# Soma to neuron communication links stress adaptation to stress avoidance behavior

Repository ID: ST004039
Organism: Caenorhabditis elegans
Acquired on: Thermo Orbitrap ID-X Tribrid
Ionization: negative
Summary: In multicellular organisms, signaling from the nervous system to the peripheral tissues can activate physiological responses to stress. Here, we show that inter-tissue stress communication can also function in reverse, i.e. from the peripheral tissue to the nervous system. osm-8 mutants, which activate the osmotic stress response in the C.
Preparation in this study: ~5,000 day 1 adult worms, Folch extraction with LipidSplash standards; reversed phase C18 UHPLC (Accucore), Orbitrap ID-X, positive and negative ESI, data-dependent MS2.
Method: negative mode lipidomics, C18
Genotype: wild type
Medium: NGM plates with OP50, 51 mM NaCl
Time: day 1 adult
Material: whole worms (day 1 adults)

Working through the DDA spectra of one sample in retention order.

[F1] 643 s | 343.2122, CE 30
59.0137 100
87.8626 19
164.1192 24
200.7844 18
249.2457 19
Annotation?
The ion is C18H31O6-. Estimated probability 0.93.
Peaks: 59.0137 = C2H3O2-

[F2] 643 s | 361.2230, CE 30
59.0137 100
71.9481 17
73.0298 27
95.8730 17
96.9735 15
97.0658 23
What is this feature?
The ion is C18H33O7-. Estimated probability 0.97.
Peaks: 59.0137 = C2H3O2-; 73.0298 = C3H5O2-; 97.0658 = C6H9O-

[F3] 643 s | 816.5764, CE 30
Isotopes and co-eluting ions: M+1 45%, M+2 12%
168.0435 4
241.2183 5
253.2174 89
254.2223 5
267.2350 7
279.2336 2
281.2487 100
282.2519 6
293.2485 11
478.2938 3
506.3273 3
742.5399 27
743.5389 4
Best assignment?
Fragments are those of a phosphatidylcholine. Mass fits PC 16:1_18:1, C42H80NO8P, as [M+CH3COO]-.
Peaks: 168.0435 = C4H11NO4P-; 241.2183 = C15H29O2-; 253.2174 = C16H29O2-; 281.2487 = C18H33O2-; 293.2485 = C19H33O2-; 742.5399 = C41H77NO8P- (C3H6O2 lost)

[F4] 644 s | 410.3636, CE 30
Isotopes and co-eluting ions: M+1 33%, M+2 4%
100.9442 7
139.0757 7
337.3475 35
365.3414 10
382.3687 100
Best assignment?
The ion is C25H48NO3-. Estimated probability 0.94.
Peaks: 139.0757 = C8H11O2-; 337.3475 = C23H45O- (C2H3NO2 lost); 365.3414 = C24H45O2- (CH3NO lost); 382.3687 = C24H48NO2- (CO lost)

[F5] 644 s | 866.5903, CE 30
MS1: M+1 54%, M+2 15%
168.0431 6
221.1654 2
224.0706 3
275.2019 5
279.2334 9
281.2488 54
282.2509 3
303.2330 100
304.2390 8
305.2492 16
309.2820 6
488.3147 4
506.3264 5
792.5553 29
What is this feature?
Lipid: PC 18:1_20:4 (C46H82NO8P, [M+CH3COO]-).
Peaks: 168.0431 = C4H11NO4P-; 275.2019 = C18H27O2-; 279.2334 = C18H31O2-; 281.2488 = C18H33O2-; 303.2330 = C20H31O2-; 305.2492 = C20H33O2-; 506.3264 = C25H49NO7P-; 792.5553 = C45H79NO8P- (C3H6O2 lost)
